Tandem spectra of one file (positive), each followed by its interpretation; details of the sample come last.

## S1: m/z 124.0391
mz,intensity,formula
78.034,80,C5H4N+ loss of CH2O2
79.040,16,
80.050,86,C5H6N+ loss of CO2
81.051,8,
96.043,24,C5H6NO+ loss of CO
106.028,6,C6H4NO+ loss of H2O
122.022,5,
124.039,100,precursor
Interpretation: Level 2: nicotinic acid | C6H5NO2 | [M+H]+ | O=C(O)c1cccnc1 Alternative with the same formula: Isonicotinic acid (O=C(O)c1ccncc1). (Organoheterocyclic compounds > Pyridines and derivatives). Elutes at 0.3 min.

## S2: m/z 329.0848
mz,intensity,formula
98.975,5,
110.975,7,
136.060,9,
140.068,8,
149.021,5,C6H6NaO3+
150.981,12,
166.998,4,
167.032,100,C6H8NaO4+
168.034,9,
168.992,8,
185.043,22,
187.001,8,
191.038,5,
205.013,4,
301.087,4,
329.084,56,precursor
Interpretation: The ion is C12H18NaO9+. This ion alone may not settle the call. Confidence 0.91. Elutes at 0.3 min.

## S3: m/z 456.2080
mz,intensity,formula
86.097,4,C5H12N+
88.039,4,
127.039,7,C6H7O3+
128.108,4,
132.100,11,
144.101,6,
145.049,5,
161.069,5,
164.107,6,C10H14NO+
210.113,11,C11H16NO3+
212.126,9,
230.139,59,C11H20NO4+
231.142,9,
248.148,9,C11H22NO5+
258.134,40,C12H20NO5+
259.137,7,
276.144,100,C12H22NO6+
277.147,13,
278.151,3,
392.193,5,
438.197,8,C18H32NO11+ loss of H2O
Interpretation: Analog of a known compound (CC(C)CC(NC(C=O)C(O)C(O)C(O)CO)C(=O)O); mass difference +162.0528, +C6H10O5. (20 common, 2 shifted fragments) Formula C18H33NO12, [M+H]+. The scaffold is a hypothesis. Elutes at 0.4 min.

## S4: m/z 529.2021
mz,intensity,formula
85.030,8,
130.064,22,C9H8N+
144.080,21,C10H10N+
146.059,17,C9H8NO+
156.081,29,C11H10N+
172.069,6,
183.092,7,C12H11N2+
184.074,5,
188.069,76,
198.092,5,
202.087,16,C12H12NO2+
205.096,7,
214.091,5,
217.094,6,
229.097,100,C13H13N2O2+
230.101,23,
240.100,9,
247.105,6,
258.111,18,
259.116,6,
271.109,13,
276.124,17,
296.094,9,
303.134,14,C16H19N2O4+
313.116,7,
314.097,9,
331.131,13,
332.114,39,C20H16N2O3+•
333.118,6,
349.138,55,C17H21N2O6+
350.138,11,C21H20NO4+
438.172,9,
465.193,7,
494.162,6,
511.193,9,C23H31N2O11+ loss of H2O
512.197,6,
Interpretation: C23H33N2O12+; most likely C23H32N2O12 as [M+H]+. No structure assigned. Confidence 0.99. Elutes at 1.4 min.

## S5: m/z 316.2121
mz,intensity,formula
81.072,4,
84.083,8,
95.086,4,C7H11+
102.091,100,C5H12NO+
103.093,7,
115.037,9,
123.117,19,C9H15+
128.104,6,
184.175,4,
316.210,11,precursor
Interpretation: C16H30NO5+; most likely C16H29NO5 as [M+H]+. No structure assigned. Class: Fatty Acyls. Confidence 0.91. Elutes at 3.2 min.
Candidates for C16H29NO5 [M+H]+, with the chance of each: COC(=O)CCC(=O)OCCN1C(C)(C)CC(O)CC1(C)C, p=11% | CC1(C)CC(OC(=O)CCCC(=O)O)CC(C)(C)N1CCO (in silico), p=3% | COC(=O)CCC(=O)OC1CC(C)(C)N(CCO)C(C)(C)C1 (in silico), p=3% | not listed, p=83%

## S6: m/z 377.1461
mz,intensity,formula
172.087,18,C10H10N3+
198.066,9,C11H8N3O+
200.085,5,
216.078,8,
243.088,100,C12H11N4O2+ (piece *n1c2nc(=O)[nH]c(=O)c-2nc2cc(C)c(C)cc21)
244.089,7,
377.144,24,precursor
Interpretation: Riboflavin, C17H20N4O6, [M+H]+, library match (level 2). SMILES Cc1cc2nc3c(=O)[nH]c(=O)nc-3n(CC(O)C(O)C(O)CO)c2cc1C. Belongs to Pteridines and derivatives. Elutes at 3.5 min.

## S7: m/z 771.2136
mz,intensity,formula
175.039,19,C10H7O3+
207.065,100,C11H11O4+
208.072,12,C11H12O4+•
209.069,6,
369.121,12,
379.082,6,C21H15O7+
409.093,6,
548.153,5,
585.125,5,
615.142,7,
651.160,8,
681.186,9,
705.190,14,
735.190,6,C37H35O16+ loss of 2 H2O
753.210,6,
Interpretation: The ion is C37H39O18+. Confidence 0.99. Elutes at 4.0 min.

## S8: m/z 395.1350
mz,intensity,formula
91.055,6,C7H7+
119.050,16,C8H7O+
123.044,5,C7H7O2+
137.060,100,C8H9O2+
138.063,12,
149.022,8,C8H5O3+
155.035,7,
199.059,21,C9H11O5+
241.075,6,
Interpretation: C19H23O9+; most likely C19H22O9 as [M+H]+. No structure assigned. Class: Phenols. Confidence 0.97. Elutes at 4.9 min.

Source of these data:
Source given for the study: food metagenome
MS platform: maXis
Preparation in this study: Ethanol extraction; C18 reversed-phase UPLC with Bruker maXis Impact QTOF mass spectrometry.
Material: food
Method: C18 RP-UPLC, Bruker maXis Impact QTOF
Extract: ethanol
Project: ONR - Human Diet - QTOF
